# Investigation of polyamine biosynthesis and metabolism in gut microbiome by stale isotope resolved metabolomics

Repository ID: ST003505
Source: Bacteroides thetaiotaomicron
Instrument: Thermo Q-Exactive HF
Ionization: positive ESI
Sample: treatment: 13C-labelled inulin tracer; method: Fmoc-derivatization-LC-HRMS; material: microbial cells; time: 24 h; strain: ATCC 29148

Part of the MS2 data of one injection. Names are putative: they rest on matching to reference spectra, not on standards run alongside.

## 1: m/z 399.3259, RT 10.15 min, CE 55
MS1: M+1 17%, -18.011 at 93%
strong (>30%): 179.0863 [C14H11+] 178.0781 121.1016 [C9H13+] 119.0859 [C9H11+] 109.1016 [C8H13+] 107.0860 [C8H11+] 105.0704 [C8H9+] 95.0861 [C7H11+] 93.0705 [C7H9+] 81.0706 [C6H9+]
Best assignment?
Tentative composition C27H43O2+. This ion alone may not settle the call.

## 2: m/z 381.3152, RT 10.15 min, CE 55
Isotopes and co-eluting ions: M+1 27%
strong (>30%): 179.0860 [C14H11+] 149.1327 [C11H17+] 133.1015 [C10H13+] 121.1016 [C9H13+] 119.0860 [C9H11+] 107.0861 [C8H11+] 105.0704 [C8H9+] 95.0861 [C7H11+] 93.0705 [C7H9+] 81.0706 [C6H9+]
Annotation?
Tentative composition C27H41O+.

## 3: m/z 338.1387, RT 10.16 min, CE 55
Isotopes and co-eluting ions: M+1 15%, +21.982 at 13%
strong (>30%): 179.0858 [C14H11+] 178.0779 [C14H10+•]
medium (5-30%): 109.1016 [C8H13+] 95.0861 [C7H11+] 93.0705 [C7H9+] 83.0862 [C6H11+] 81.0705 [C6H9+] 70.0659 [C4H8N+] 69.0707 [C5H9+] 56.9657
Which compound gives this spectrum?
Composition C20H20NO4+; not identified further. Class: Fluorenes.

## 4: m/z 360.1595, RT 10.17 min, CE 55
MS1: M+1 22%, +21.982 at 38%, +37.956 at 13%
strong (>30%): 304.8716 179.0861 [C14H11+] 178.0779 [C14H10+•]
medium (5-30%): 180.0889 165.0701 [C13H9+] 121.0649 [C8H9O+] 93.0705 [C7H9+] 88.0763 [C4H10NO+] 70.0659 [C4H8N+] 57.0708 [C4H9+]
Identity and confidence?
Ion C23H22NO3+, likely [M+H]+ of C23H21NO3; structure open. Class: Fluorenes.
Possible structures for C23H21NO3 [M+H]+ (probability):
  9H-fluoren-9-ylmethyl N-[2-(4-hydroxyphenyl)ethyl]carbamate, O=C(NCCc1ccc(O)cc1)OCC1c2ccccc2-c2ccccc21 (in silico) (0.09)
  O=C(NC(CO)c1ccccc1)OCC1c2ccccc2-c2ccccc21 (0.05)
  CC(NC(=O)OCC1c2ccccc2-c2ccccc21)c1ccc(O)cc1 (0.04)
  something else (0.82)

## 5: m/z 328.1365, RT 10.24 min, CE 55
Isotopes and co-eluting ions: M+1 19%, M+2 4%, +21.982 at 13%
strong (>30%): 179.0857 [C14H11+] 178.0779 [C14H10+•]
medium (5-30%): 180.0890 102.0555 [C4H8NO2+] 89.0426 [C4H9S+] 74.0244 [C2H4NO2+]
weak (<5%): 107.0860 [C8H11+] 95.0861 93.0704 81.0705
Which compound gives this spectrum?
Ion C19H22NO2S+, likely [M+H]+ of C19H21NO2S; structure open. Class: Fluorenes.
Possible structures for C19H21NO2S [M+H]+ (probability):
  9H-fluoren-9-ylmethyl N-(3-methylsulfanylpropyl)carbamate, CSCCCNC(=O)OCC1c2ccccc2-c2ccccc21 (in silico) (0.21)
  something else (0.79)

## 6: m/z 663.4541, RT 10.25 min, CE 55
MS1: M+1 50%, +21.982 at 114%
strong (>30%): 383.1409 327.0784 [C18H16O4P+] 179.0860 [C14H11+]
medium (5-30%): 439.2037 328.0821 251.0468 180.0892 178.0779 [C14H10+•] 147.1170 [C11H15+] 57.0707 [C4H9+]
Annotation?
Ion C42H64O4P+, likely [M+H]+ of C42H63O4P; structure open. Class: Organic phosphoric acids and derivatives.
Possible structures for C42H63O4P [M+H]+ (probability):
  Tris(2,4-di-tert-butylphenyl)phosphate, CC(C)(C)c1ccc(OP(=O)(Oc2ccc(C(C)(C)C)cc2C(C)(C)C)Oc2ccc(C(C)(C)C)cc2C(C)(C)C)c(C(C)(C)C)c1 (0.46)
  tris[2-(2,4,4-trimethylpentan-2-yl)phenyl] phosphate, CC(C)(C)CC(C)(C)c1ccccc1OP(=O)(Oc1ccccc1C(C)(C)CC(C)(C)C)Oc1ccccc1C(C)(C)CC(C)(C)C (0.05)
  something else (0.49)

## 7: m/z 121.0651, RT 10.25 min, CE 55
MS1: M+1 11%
strong (>30%): 121.0652 [C8H9O+ precursor] 103.0548 [C8H7+ (H2O lost)] 95.0497 [C6H7O+ (C2H2 lost)] 93.0705 [C7H9+ (CO lost)] 91.0548 [C7H7+ (CH2O lost)]
medium (5-30%): 105.0452 104.0582 77.0393 [C6H5+ (C2H4O lost)] 53.0395 [C4H5+ (C4H4O lost)]
weak (<5%): 92.0582
Which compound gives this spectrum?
Composition C8H9O+; not identified further. May be an in-source fragment.

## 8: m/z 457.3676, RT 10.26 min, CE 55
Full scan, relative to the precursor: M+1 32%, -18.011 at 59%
strong (>30%): 121.1016 [C9H13+] 119.0859 [C9H11+] 109.1017 [C8H13+] 107.0860 [C8H11+] 105.0704 [C8H9+] 95.0861 [C7H11+] 93.0705 [C7H9+] 81.0705 [C6H9+]
medium (5-30%): 135.1171 [C10H15+] 133.1014 [C10H13+]
Which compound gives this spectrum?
Ion C30H49O3+, likely [M+H]+ of C30H48O3; structure open. Class: Prenol lipids.

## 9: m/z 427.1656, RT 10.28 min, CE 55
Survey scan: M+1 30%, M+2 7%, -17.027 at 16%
strong (>30%): 179.0858 [C14H11+] 178.0779 [C14H10+•]
medium (5-30%): 188.0709 [C11H10NO2+] 159.0919 [C10H11N2+] 146.0602 [C9H8NO+] 121.1016 118.0655 [C8H8N+] 107.0860 95.0861 81.0706
Best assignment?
C26H22N2O4, [M+H]+: O=C(NC(Cc1c[nH]c2ccccc12)C(=O)O)OCC1c2ccccc2-c2ccccc21 or an isomer (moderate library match).

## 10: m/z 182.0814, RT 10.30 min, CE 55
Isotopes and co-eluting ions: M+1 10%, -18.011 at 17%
strong (>30%): 153.0703 121.0651 [C8H9O+ (CH3NO2 lost)]
medium (5-30%): 180.0844 154.0734 152.0623 113.9641 103.0547 [C8H7+ (CH5NO3 lost)] 95.0497 [C6H7O+ (C3H5NO2 lost)] 93.0705 [C7H9+ (C2H3NO3 lost)] 91.0549 [C7H7+ (C2H5NO3 lost)]
Annotation?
Composition C9H12NO3+; not identified further.

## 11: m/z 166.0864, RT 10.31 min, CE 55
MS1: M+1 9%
strong (>30%): 120.0811 [C8H10N+ (CH2O2 lost)]
medium (5-30%): 103.0547 [C8H7+ (CH5NO2 lost)]
weak (<5%): 121.0845 116.9722 115.9643 107.0496 [C7H7O+ (C2H5NO lost)] 93.0704 [C7H9+ (C2H3NO2 lost)] 91.0548 [C7H7+ (C2H5NO2 lost)] 84.9603 79.0549 [C6H7+ (C3H5NO2 lost)]
Annotation?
Putatively Phenylalanine (C9H11NO2, [M+H]+): NC(Cc1ccccc1)C(=O)O. (Organic acids and derivatives / Carboxylic acids and derivatives)

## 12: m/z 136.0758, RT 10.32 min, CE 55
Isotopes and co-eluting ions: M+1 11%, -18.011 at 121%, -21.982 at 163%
strong (>30%): 118.0655 [C8H8N+ (H2O lost)] 91.0549 [C7H7+ (CH3NO lost)]
medium (5-30%): 136.0760 [C8H10NO+ precursor] 119.0493 [C8H7O+ (NH3 lost)] 109.0110 107.0859 95.0498 [C6H7O+ (C2H3N lost)]
weak (<5%): 93.0705 [C7H9+ (HNCO lost)] 92.0583 79.0550 [C6H7+ (C2H3NO lost)]
Which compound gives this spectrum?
Composition C8H10NO+; not identified further. Class: Organooxygen compounds.

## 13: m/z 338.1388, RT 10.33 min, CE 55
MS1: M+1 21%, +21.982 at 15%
strong (>30%): 179.0859 [C14H11+] 178.0780 [C14H10+•] 70.0659 [C4H8N+]
medium (5-30%): 114.0555 [C5H8NO2+] 109.1016 [C8H13+] 95.0862 [C7H11+] 81.0705 [C6H9+] 69.0707 [C5H9+] 56.9657 55.0551 [C4H7+]
Annotation?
Composition C20H20NO4+; not identified further. Class: Fluorenes.

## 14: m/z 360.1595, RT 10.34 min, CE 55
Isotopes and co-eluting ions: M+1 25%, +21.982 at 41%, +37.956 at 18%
strong (>30%): 179.0859 [C14H11+] 178.0780 [C14H10+•]
medium (5-30%): 304.8815 304.8601 180.0887 165.0702 [C13H9+] 129.0184 121.0651 [C8H9O+] 88.0763 [C4H10NO+] 70.0659 [C4H8N+]
Best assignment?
Ion C23H22NO3+, likely [M+H]+ of C23H21NO3; structure open. Class: Fluorenes.
Possible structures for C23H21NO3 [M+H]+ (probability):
  9H-fluoren-9-ylmethyl N-[2-(4-hydroxyphenyl)ethyl]carbamate, O=C(NCCc1ccc(O)cc1)OCC1c2ccccc2-c2ccccc21 (in silico) (0.09)
  O=C(NC(CO)c1ccccc1)OCC1c2ccccc2-c2ccccc21 (0.05)
  CC(NC(=O)OCC1c2ccccc2-c2ccccc21)c1ccc(O)cc1 (0.04)
  something else (0.82)

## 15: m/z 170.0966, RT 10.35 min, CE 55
strong (>30%): 170.0966 [C12H12N+ precursor] 93.0579 [C6H7N+•] 92.0501 [C6H6N+ (C6H6 lost)]
medium (5-30%): 153.0701 [C12H9+ (NH3 lost)] 118.0353 72.0451 55.0551 [C4H7+]
weak (<5%): 128.9508 89.0715 65.0394 [C5H5+]
What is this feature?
Composition C12H12N+; not identified further. Class: Benzene and substituted derivatives.

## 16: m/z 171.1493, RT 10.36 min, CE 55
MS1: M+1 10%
strong (>30%): 93.0579 [C6H7N+•] 92.0501 [C6H6N+ (C3H13NO lost)] 89.0716 [C3H9N2O+ (C6H10 lost)] 83.0863 [C6H11+ (C3H8N2O lost)] 72.0452 [C3H6NO+ (C6H13N lost)]
medium (5-30%): 171.1490 [C9H19N2O+ precursor] 148.9691 121.9583 84.9603 55.0551 [C4H7+]
What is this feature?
Composition C9H19N2O+; not identified further.
Possible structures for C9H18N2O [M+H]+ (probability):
  3-Cyclohexyl-1,1-dimethylurea, CN(C)C(=O)NC1CCCCC1 (0.20)
  something else (0.80)

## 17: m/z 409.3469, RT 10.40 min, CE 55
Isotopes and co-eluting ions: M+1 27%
strong (>30%): 179.0860 [C14H11+] 178.0780 135.1172 [C10H15+] 133.1014 [C10H13+] 121.1016 [C9H13+] 119.0860 [C9H11+] 107.0861 [C8H11+] 95.0860 [C7H11+] 93.0705 [C7H9+] 81.0706 [C6H9+]
What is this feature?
Tentative composition C29H45O+.

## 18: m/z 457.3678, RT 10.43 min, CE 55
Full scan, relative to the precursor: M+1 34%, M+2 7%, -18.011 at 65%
strong (>30%): 135.1171 [C10H15+] 133.1014 [C10H13+] 121.1016 [C9H13+] 119.0859 [C9H11+] 109.1017 [C8H13+] 107.0860 [C8H11+] 105.0704 [C8H9+] 95.0861 [C7H11+] 93.0705 [C7H9+] 81.0706 [C6H9+]
Annotation?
Composition C30H49O3+; not identified further. Class: Prenol lipids.

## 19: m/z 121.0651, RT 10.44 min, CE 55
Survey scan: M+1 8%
strong (>30%): 121.0651 [C8H9O+ precursor] 103.0547 [C8H7+ (H2O lost)] 95.0497 [C6H7O+ (C2H2 lost)] 93.0705 [C7H9+ (CO lost)] 91.0548 [C7H7+ (CH2O lost)]
medium (5-30%): 105.0452 104.0582 53.0394 [C4H5+ (C4H4O lost)]
weak (<5%): 92.0582 77.0393 [C6H5+ (C2H4O lost)]
Annotation?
Composition C8H9O+; not identified further. May be an in-source fragment.

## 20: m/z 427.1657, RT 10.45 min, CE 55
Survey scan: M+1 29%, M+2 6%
strong (>30%): 179.0858 [C14H11+ from *CC1c2ccccc2-c2ccccc21] 178.0779 [C14H10+•]
medium (5-30%): 188.0708 [C11H10NO2+ from *C(Cc1c[nH]c2ccccc12)C(=O)O] 180.0890 159.0918 [C10H11N2+ tryptophan immonium] 146.0602 [C9H8NO+] 144.0809 [C10H10N+] 132.0810 [C9H10N+ from *Cc1c[nH]c2ccccc12] 118.0655 [C8H8N+ from *c1c[nH]c2ccccc12]
weak (<5%): 130.0654 [C9H8N+ indolylmethyl (quinolinium)]
What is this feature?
[M+H]+ of C26H22N2O4; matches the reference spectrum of c1ccc2c(c1)C(COC(=O)NC(Cc1c[nH]c3ccccc13)C(=O)O)c1ccccc1-2.

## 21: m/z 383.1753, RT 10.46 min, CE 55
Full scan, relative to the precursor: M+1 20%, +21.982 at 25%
strong (>30%): 179.0858 [C14H11+] 178.0779 [C14H10+•] 144.0810 [C10H10N+]
medium (5-30%): 180.0891 165.0703 [C13H9+] 157.0891
weak (<5%): 156.0812 [C11H10N+] 95.0861 81.0707 56.9656
Identity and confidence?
Ion C25H23N2O2+, likely [M+H]+ of C25H22N2O2; structure open. Class: Fluorenes.
Possible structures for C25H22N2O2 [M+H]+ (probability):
  9H-fluoren-9-ylmethyl N-[2-(1H-indol-3-yl)ethyl]carbamate, O=C(NCCc1c[nH]c2ccccc12)OCC1c2ccccc2-c2ccccc21 (in silico) (0.14)
  something else (0.86)

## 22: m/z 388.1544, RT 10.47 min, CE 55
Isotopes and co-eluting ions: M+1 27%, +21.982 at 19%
strong (>30%): 179.0861 [C14H11+] 178.0780 [C14H10+•]
medium (5-30%): 304.8716 190.9537 180.0890 165.0701 [C13H9+] 149.1074 120.0811 [C8H10N+] 105.0703 [C8H9+] 56.9656
Annotation?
Composition C24H22NO4+; not identified further.

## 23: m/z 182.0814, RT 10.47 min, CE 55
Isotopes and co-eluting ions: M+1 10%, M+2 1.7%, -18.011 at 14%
strong (>30%): 153.0703 152.0623 121.0651 [C8H9O+ (CH3NO2 lost)]
medium (5-30%): 180.0844 154.0734 113.9641 103.0547 [C8H7+ (CH5NO3 lost)] 95.0497 [C6H7O+ (C3H5NO2 lost)] 93.0705 [C7H9+ (C2H3NO3 lost)] 91.0549 [C7H7+ (C2H5NO3 lost)]
Identity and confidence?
Composition C9H12NO3+; not identified further.

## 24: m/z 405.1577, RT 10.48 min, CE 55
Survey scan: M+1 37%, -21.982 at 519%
strong (>30%): 304.8669 273.0438 241.0537 202.9949 202.9832 179.0861 [C14H11+] 178.0778 [C14H10+•] 56.9656
medium (5-30%): 259.0643 [C17H9NO2+•] 129.0186 [C6H4NNaO+•]
What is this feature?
Ion C25H22N2NaO2+, likely [M+Na]+ of C25H22N2O2; structure open. Class: Fluorenes. This ion alone may not settle the call.

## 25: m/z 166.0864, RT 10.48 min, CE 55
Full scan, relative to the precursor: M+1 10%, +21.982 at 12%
strong (>30%): 120.0811 [C8H10N+ (CH2O2 lost)]
medium (5-30%): 103.0547 [C8H7+ (CH5NO2 lost)] 84.9604
weak (<5%): 121.0844 116.9723 115.9645 107.0497 [C7H7O+ (C2H5NO lost)] 102.9708 93.0705 [C7H9+ (C2H3NO2 lost)] 79.0549 [C6H7+ (C3H5NO2 lost)]
What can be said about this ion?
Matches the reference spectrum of Phenylalanine. Formula C9H11NO2, ion [M+H]+, structure NC(Cc1ccccc1)C(=O)O. (Carboxylic acids and derivatives)

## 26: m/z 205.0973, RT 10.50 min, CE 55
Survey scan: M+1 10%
strong (>30%): 144.0810 [C10H10N+ (CH3NO2 lost)]
medium (5-30%): 145.0843 143.0732 132.0810 [C9H10N+ (C2H3NO2 lost)] 117.0702 [C9H9+ (C2H4N2O2 lost)]
weak (<5%): 179.0865 178.0779 149.0235 146.0602 [C9H8NO+ (C2H5NO lost)] 113.9643
Identity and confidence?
Composition C11H13N2O2+; not identified further. Class: Indoles and derivatives.

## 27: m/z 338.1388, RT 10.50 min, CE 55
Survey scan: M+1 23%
strong (>30%): 179.0859 [C14H11+] 178.0779 [C14H10+•] 157.0888 [C11H11N+•]
medium (5-30%): 156.0811 [C11H10N+] 144.0809 [C10H10N+] 95.0861 [C7H11+] 70.0659 [C4H8N+] 69.0706 [C5H9+] 57.0707 [C4H9+] 55.0551 [C4H7+]
Annotation?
Composition C20H20NO4+; not identified further. Class: Fluorenes.

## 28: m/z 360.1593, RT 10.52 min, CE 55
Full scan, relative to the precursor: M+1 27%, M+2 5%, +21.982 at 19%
strong (>30%): 179.0858 [C14H11+] 178.0779 [C14H10+•]
medium (5-30%): 304.8708 202.1073 180.0896 121.0651 [C8H9O+] 88.0764 [C4H10NO+] 70.0659 [C4H8N+] 67.0552 [C5H7+] 57.0706 [C4H9+]
Best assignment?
Ion C23H22NO3+, likely [M+H]+ of C23H21NO3; structure open. Class: Fluorenes.
Possible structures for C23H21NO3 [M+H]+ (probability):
  9H-fluoren-9-ylmethyl N-[2-(4-hydroxyphenyl)ethyl]carbamate, O=C(NCCc1ccc(O)cc1)OCC1c2ccccc2-c2ccccc21 (in silico) (0.09)
  O=C(NC(CO)c1ccccc1)OCC1c2ccccc2-c2ccccc21 (0.05)
  CC(NC(=O)OCC1c2ccccc2-c2ccccc21)c1ccc(O)cc1 (0.04)
  something else (0.82)

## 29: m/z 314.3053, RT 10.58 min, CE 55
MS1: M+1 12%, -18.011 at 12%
strong (>30%): 284.2948 268.3002 [C18H38N+ (CH2O2 lost)] 179.0862 178.0779 95.0861 [C7H11+] 81.0706 [C6H9+] 69.0707 [C5H9+] 60.0452 [C2H6NO+] 57.0708 [C4H9+] 56.0503 [C3H6N+]
Which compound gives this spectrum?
Composition C19H40NO2+; not identified further.

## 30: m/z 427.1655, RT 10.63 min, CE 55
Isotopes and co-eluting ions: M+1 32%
strong (>30%): 179.0858 [C14H11+ from *CC1c2ccccc2-c2ccccc21] 178.0779 [C14H10+•]
medium (5-30%): 188.0709 [C11H10NO2+ from *C(Cc1c[nH]c2ccccc12)C(=O)O] 180.0890 159.0919 [C10H11N2+ tryptophan immonium] 146.0602 [C9H8NO+] 144.0810 [C10H10N+] 132.0811 [C9H10N+ from *Cc1c[nH]c2ccccc12] 118.0655 [C8H8N+ from *c1c[nH]c2ccccc12]
weak (<5%): 130.0654 [C9H8N+ indolylmethyl (quinolinium)]
Which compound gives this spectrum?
Level 2: C26H22N2O4 | [M+H]+ | O=C(NC(Cc1c[nH]c2ccccc12)C(=O)O)OCC1c2ccccc2-c2ccccc21

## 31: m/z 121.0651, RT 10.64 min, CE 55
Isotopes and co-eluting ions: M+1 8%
strong (>30%): 121.0652 [C8H9O+ precursor] 103.0548 [C8H7+ (H2O lost)] 95.0498 [C6H7O+ (C2H2 lost)] 93.0705 [C7H9+ (CO lost)] 91.0548 [C7H7+ (CH2O lost)]
medium (5-30%): 105.0452 104.0581 77.0394 [C6H5+ (C2H4O lost)] 53.0395 [C4H5+ (C4H4O lost)]
weak (<5%): 92.0582
What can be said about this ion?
Composition C8H9O+; not identified further. May be an in-source fragment.

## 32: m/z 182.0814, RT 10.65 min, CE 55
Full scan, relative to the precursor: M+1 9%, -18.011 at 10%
strong (>30%): 153.0703 152.0623 121.0651 [C8H9O+ (CH3NO2 lost)]
medium (5-30%): 180.0846 154.0735 131.9746 113.9641 103.0547 [C8H7+ (CH5NO3 lost)] 93.0705 [C7H9+ (C2H3NO3 lost)] 91.0549 [C7H7+ (C2H5NO3 lost)]
What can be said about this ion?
Composition C9H12NO3+; not identified further.

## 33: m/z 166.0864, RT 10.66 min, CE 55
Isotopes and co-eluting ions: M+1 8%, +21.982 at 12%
strong (>30%): 120.0811 [C8H10N+ (CH2O2 lost)]
medium (5-30%): 116.9723 103.0547 [C8H7+ (CH5NO2 lost)] 84.9603
weak (<5%): 121.0844 115.9645 107.0495 [C7H7O+ (C2H5NO lost)] 102.9707 93.0704 [C7H9+ (C2H3NO2 lost)] 91.0548 [C7H7+ (C2H5NO2 lost)]
Identity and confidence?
[M+H]+ of Phenylalanine (C9H11NO2); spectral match. NC(Cc1ccccc1)C(=O)O. Class: Carboxylic acids and derivatives.

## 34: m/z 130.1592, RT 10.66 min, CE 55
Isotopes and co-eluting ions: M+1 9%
strong (>30%): 130.1593 [C8H20N+ precursor] 103.0547 88.1127 [C5H14N+ (C3H6 lost)]
medium (5-30%): 125.9610 120.0327 97.0081 95.0496 88.0762 80.9321 57.0708 [C4H9+ (C4H11N lost)]
What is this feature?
Composition C8H20N+; not identified further. Class: Organonitrogen compounds.

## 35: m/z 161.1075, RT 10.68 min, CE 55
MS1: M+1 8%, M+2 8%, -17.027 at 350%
strong (>30%): 144.0809 [C10H10N+ (NH3 lost)]
medium (5-30%): 143.0731 132.0809 [C9H10N+ (CH3N lost)] 117.0702 [C9H9+ (CH4N2 lost)] 70.0659 [C4H8N+ (C6H5N lost)]
weak (<5%): 145.0843 145.0651 119.0858 114.0552 105.0703
Annotation?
Ion C10H13N2+, likely [M+H]+ of C10H12N2; structure open. Class: Indoles and derivatives.
Possible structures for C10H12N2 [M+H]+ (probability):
  Tryptamine, NCCc1c[nH]c2ccccc12 (0.20)
  something else (0.80)

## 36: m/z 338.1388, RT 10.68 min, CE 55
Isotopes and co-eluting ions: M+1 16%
strong (>30%): 179.0858 [C14H11+] 178.0779 [C14H10+•] 157.0886 [C11H11N+•]
medium (5-30%): 304.8747 156.0811 [C11H10N+] 144.0809 [C10H10N+] 83.0862 [C6H11+] 70.0659 [C4H8N+] 69.0707 [C5H9+] 57.0708 [C4H9+]
Best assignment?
Composition C20H20NO4+; not identified further. Class: Fluorenes.

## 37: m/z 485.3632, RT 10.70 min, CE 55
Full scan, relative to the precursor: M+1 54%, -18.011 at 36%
strong (>30%): 205.7973 179.0860 [C14H11+] 178.0781 [C14H10+•] 133.1015 [C10H13+] 119.0859 [C9H11+] 107.0859 [C8H11+] 105.0703 [C8H9+] 95.0861 [C7H11+] 81.0705 [C6H9+]
medium (5-30%): 159.1168 [C12H15+]
Annotation?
Composition C31H49O4+; not identified further.

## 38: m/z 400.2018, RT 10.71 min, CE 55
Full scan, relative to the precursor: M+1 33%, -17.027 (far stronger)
strong (>30%): 304.8712 179.0860 [C14H11+] 178.0780 [C14H10+•] 147.1171 [C11H15+] 119.0860 [C9H11+] 81.0706 [C6H9+]
medium (5-30%): 165.0704 [C13H9+] 160.0283 95.0862 [C7H11+] 56.9657
What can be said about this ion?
Composition C25H26N3O2+; not identified further. This ion alone may not settle the call.
